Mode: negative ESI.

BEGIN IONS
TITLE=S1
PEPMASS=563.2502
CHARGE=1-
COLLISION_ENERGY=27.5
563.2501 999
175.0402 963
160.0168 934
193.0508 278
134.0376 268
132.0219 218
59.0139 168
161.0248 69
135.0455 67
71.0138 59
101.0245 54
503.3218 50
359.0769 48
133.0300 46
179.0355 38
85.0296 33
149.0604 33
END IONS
C29H39O11-; most likely C29H40O11 as [M-H]-. No structure assigned.
Peaks:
- m/z 59.0139 C2H3O2-
- m/z 71.0138 C3H3O2-
- m/z 101.0245 C4H5O3-
- m/z 133.0300 C8H5O2-
- m/z 134.0376 C8H6O2-•
- m/z 135.0455 C8H7O2-
- m/z 161.0248 C9H5O3-
- m/z 175.0402 C10H7O3-
- m/z 193.0508 C10H9O4-
- m/z 359.0769 C18H15O8-
- m/z 563.2501 C29H39O11- (precursor)

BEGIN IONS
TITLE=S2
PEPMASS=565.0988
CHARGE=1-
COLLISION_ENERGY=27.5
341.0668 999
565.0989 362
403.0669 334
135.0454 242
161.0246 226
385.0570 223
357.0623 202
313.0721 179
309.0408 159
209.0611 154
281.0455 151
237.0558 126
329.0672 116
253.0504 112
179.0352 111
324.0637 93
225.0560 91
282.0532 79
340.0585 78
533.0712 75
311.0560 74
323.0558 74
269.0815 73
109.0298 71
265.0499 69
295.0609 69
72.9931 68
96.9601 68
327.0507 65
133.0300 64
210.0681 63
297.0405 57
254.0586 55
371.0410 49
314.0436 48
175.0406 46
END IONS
C28H21O13-; most likely C28H22O13 as [M-H]-. No structure assigned.
Peaks:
- m/z 72.9931 C2HO3-
- m/z 109.0298 C6H5O2-
- m/z 133.0300 C8H5O2-
- m/z 135.0454 C8H7O2-
- m/z 161.0246 C9H5O3-
- m/z 175.0406 C10H7O3-
- m/z 179.0352 C9H7O4-
- m/z 209.0611 C14H9O2-
- m/z 225.0560 C14H9O3-
- m/z 237.0558 C15H9O3-
- m/z 253.0504 C15H9O4-
- m/z 269.0815 C16H13O4-
- m/z 281.0455 C16H9O5-
- m/z 295.0609 C17H11O5-
- m/z 297.0405 C16H9O6-
- m/z 309.0408 C17H9O6-
- m/z 311.0560 C17H11O6-
- m/z 313.0721 C17H13O6-
- m/z 323.0558 C18H11O6-
- m/z 327.0507 C17H11O7-
- m/z 329.0672 C17H13O7-
- m/z 341.0668 C18H13O7-
- m/z 357.0623 C18H13O8-
- m/z 371.0410 C18H11O9- loss of C10H10O4
- m/z 385.0570 C19H13O9- loss of C9H8O4
- m/z 403.0669 C19H15O10- loss of C9H6O3
- m/z 565.0989 C28H21O13- (precursor)

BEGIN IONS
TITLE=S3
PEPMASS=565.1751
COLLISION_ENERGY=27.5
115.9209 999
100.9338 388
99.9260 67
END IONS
Unknown.

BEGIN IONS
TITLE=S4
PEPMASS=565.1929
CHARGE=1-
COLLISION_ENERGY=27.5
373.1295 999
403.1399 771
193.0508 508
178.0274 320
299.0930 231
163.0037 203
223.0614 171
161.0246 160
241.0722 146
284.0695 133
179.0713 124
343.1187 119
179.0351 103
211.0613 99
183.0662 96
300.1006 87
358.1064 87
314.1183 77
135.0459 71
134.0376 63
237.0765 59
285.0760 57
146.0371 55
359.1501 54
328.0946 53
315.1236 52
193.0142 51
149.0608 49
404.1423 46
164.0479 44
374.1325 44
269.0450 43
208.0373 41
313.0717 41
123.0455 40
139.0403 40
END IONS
C27H33O13-; most likely C27H34O13 as [M-H]-. No structure assigned.
Peaks:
- m/z 123.0455 C7H7O2-
- m/z 135.0459 C8H7O2-
- m/z 139.0403 C7H7O3-
- m/z 149.0608 C9H9O2-
- m/z 161.0246 C9H5O3-
- m/z 178.0274 C9H6O4-•
- m/z 179.0351 C9H7O4-
- m/z 179.0713 C10H11O3-
- m/z 183.0662 C9H11O4-
- m/z 193.0142 C9H5O5-
- m/z 193.0508 C10H9O4-
- m/z 211.0613 C10H11O5-
- m/z 223.0614 C11H11O5-
- m/z 237.0765 C12H13O5-
- m/z 241.0722 C11H13O6-
- m/z 269.0450 C15H9O5-
- m/z 284.0695 C16H12O5-•
- m/z 299.0930 C17H15O5-
- m/z 313.0717 C17H13O6-
- m/z 315.1236 C18H19O5-
- m/z 343.1187 C19H19O6-
- m/z 359.1501 C20H23O6-
- m/z 373.1295 C20H21O7- loss of C7H12O6
- m/z 403.1399 C21H23O8- loss of C6H10O5

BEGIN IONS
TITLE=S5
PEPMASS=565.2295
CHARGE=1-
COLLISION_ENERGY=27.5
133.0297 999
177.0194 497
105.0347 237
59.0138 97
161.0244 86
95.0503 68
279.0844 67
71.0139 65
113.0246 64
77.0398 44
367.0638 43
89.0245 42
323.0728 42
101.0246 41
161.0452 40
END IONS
Tentative composition C28H37O12-.
Peaks:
- m/z 59.0138 C2H3O2-
- m/z 71.0139 C3H3O2-
- m/z 77.0398 C6H5-
- m/z 89.0245 C3H5O3-
- m/z 95.0503 C6H7O-
- m/z 101.0246 C4H5O3-
- m/z 105.0347 C7H5O-
- m/z 113.0246 C5H5O3-
- m/z 133.0297 C8H5O2-
- m/z 161.0244 C9H5O3-
- m/z 161.0452 C6H9O5-
- m/z 177.0194 C9H5O4-

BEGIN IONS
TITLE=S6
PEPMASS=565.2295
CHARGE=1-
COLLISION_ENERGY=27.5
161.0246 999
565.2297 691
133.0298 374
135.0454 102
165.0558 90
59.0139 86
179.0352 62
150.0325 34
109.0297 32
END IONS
Tentative composition C28H37O12-.
Peaks:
- m/z 59.0139 C2H3O2-
- m/z 133.0298 C8H5O2-
- m/z 135.0454 C8H7O2-
- m/z 161.0246 C9H5O3-
- m/z 165.0558 C9H9O3-
- m/z 179.0352 C9H7O4-
- m/z 565.2297 C28H37O12- (precursor)

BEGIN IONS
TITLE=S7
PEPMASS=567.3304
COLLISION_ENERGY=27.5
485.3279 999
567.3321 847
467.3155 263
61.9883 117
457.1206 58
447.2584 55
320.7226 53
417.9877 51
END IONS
Not annotated.

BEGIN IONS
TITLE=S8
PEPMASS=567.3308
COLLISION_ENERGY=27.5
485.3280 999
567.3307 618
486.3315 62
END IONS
No annotation.

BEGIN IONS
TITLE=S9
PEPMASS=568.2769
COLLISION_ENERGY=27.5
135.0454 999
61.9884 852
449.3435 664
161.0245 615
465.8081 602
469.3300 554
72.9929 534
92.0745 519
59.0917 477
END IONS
No annotation.

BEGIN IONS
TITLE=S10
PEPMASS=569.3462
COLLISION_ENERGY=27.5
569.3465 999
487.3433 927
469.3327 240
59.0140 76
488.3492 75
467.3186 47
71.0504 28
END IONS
No annotation.

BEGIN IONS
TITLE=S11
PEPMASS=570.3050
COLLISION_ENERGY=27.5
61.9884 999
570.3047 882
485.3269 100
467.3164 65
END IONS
Not annotated.

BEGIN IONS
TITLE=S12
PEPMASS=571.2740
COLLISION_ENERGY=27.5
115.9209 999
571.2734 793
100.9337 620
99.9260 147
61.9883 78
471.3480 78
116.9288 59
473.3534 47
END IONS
Not annotated.

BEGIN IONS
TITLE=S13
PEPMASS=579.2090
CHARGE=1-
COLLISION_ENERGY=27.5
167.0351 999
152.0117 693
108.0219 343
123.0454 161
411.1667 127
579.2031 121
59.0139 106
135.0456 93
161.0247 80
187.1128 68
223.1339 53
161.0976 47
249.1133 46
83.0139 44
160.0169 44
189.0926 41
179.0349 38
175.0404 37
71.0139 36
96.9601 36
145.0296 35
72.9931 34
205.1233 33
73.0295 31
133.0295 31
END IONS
C28H35O13-; most likely C28H36O13 as [M-H]-. No structure assigned.
Peaks:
- m/z 59.0139 C2H3O2-
- m/z 83.0139 C4H3O2-
- m/z 108.0219 C6H4O2-•
- m/z 123.0454 C7H7O2-
- m/z 135.0456 C8H7O2-
- m/z 152.0117 C7H4O4-•
- m/z 161.0247 C9H5O3-
- m/z 161.0976 C11H13O-
- m/z 167.0351 C8H7O4-
- m/z 187.1128 C13H15O-
- m/z 189.0926 C12H13O2-
- m/z 223.1339 C13H19O3-
- m/z 249.1133 C14H17O4-
- m/z 411.1667 C20H27O9- loss of C8H8O4
- m/z 579.2031 C28H35O13- (precursor)

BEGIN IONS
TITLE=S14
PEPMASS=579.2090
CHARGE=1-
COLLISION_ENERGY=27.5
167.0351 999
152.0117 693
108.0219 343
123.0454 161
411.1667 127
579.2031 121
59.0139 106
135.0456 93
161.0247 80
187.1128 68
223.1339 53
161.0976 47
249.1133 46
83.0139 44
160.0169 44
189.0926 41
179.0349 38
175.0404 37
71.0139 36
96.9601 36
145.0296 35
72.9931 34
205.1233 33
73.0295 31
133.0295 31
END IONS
C28H35O13-; most likely C28H36O13 as [M-H]-. No structure assigned.
Peaks:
- m/z 59.0139 C2H3O2-
- m/z 83.0139 C4H3O2-
- m/z 108.0219 C6H4O2-•
- m/z 123.0454 C7H7O2-
- m/z 135.0456 C8H7O2-
- m/z 152.0117 C7H4O4-•
- m/z 161.0247 C9H5O3-
- m/z 161.0976 C11H13O-
- m/z 167.0351 C8H7O4-
- m/z 187.1128 C13H15O-
- m/z 189.0926 C12H13O2-
- m/z 223.1339 C13H19O3-
- m/z 249.1133 C14H17O4-
- m/z 411.1667 C20H27O9- loss of C8H8O4
- m/z 579.2031 C28H35O13- (precursor)

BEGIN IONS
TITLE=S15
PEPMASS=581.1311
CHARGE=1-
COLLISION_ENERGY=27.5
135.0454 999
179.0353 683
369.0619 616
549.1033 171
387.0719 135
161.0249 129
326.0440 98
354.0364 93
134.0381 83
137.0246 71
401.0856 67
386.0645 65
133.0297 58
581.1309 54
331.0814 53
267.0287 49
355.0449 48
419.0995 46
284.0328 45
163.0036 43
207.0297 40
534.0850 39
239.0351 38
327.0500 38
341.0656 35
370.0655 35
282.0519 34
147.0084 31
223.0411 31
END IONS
C29H25O13-; most likely C29H26O13 as [M-H]-. No structure assigned.
Peaks:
- m/z 133.0297 C8H5O2-
- m/z 135.0454 C8H7O2-
- m/z 137.0246 C7H5O3-
- m/z 161.0249 C9H5O3-
- m/z 179.0353 C9H7O4-
- m/z 207.0297 C10H7O5-
- m/z 369.0619 C19H13O8-
- m/z 387.0719 C19H15O9- loss of C10H10O4
- m/z 419.0995 C20H19O10- loss of C9H6O3
- m/z 549.1033 C28H21O12- loss of CH4O
- m/z 581.1309 C29H25O13- (precursor)

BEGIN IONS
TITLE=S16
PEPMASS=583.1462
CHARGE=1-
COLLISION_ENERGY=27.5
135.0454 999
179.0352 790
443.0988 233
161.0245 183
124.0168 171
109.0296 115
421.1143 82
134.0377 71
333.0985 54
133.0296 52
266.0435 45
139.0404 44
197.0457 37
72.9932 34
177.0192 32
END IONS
C29H27O13-; most likely C29H28O13 as [M-H]-. No structure assigned.
Peaks:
- m/z 109.0296 C6H5O2-
- m/z 124.0168 C6H4O3-•
- m/z 133.0296 C8H5O2-
- m/z 135.0454 C8H7O2-
- m/z 139.0404 C7H7O3-
- m/z 161.0245 C9H5O3-
- m/z 179.0352 C9H7O4-
- m/z 333.0985 C17H17O7-
- m/z 421.1143 C20H21O10- loss of C9H6O3
- m/z 443.0988 C22H19O10- loss of C7H8O3

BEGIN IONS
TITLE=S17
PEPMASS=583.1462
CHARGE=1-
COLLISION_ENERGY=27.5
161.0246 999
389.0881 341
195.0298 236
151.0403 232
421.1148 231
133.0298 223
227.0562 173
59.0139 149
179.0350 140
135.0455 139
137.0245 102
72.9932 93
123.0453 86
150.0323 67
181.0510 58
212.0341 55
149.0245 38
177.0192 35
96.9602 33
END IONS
Tentative composition C29H27O13-.
Peaks:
- m/z 59.0139 C2H3O2-
- m/z 72.9932 C2HO3-
- m/z 123.0453 C7H7O2-
- m/z 133.0298 C8H5O2-
- m/z 135.0455 C8H7O2-
- m/z 137.0245 C7H5O3-
- m/z 151.0403 C8H7O3-
- m/z 161.0246 C9H5O3-
- m/z 179.0350 C9H7O4-
- m/z 181.0510 C9H9O4-
- m/z 195.0298 C9H7O5-
- m/z 227.0562 C10H11O6-
- m/z 389.0881 C19H17O9- loss of C10H10O4
- m/z 421.1148 C20H21O10- loss of C9H6O3

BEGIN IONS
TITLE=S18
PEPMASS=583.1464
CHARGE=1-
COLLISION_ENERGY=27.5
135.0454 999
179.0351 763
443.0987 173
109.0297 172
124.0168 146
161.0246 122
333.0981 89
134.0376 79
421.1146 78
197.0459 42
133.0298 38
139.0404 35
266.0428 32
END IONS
C29H27O13-; most likely C29H28O13 as [M-H]-. No structure assigned.
Peaks:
- m/z 109.0297 C6H5O2-
- m/z 124.0168 C6H4O3-•
- m/z 135.0454 C8H7O2-
- m/z 161.0246 C9H5O3-
- m/z 179.0351 C9H7O4-
- m/z 197.0459 C9H9O5-
- m/z 333.0981 C17H17O7-
- m/z 421.1146 C20H21O10- loss of C9H6O3
- m/z 443.0987 C22H19O10- loss of C7H8O3
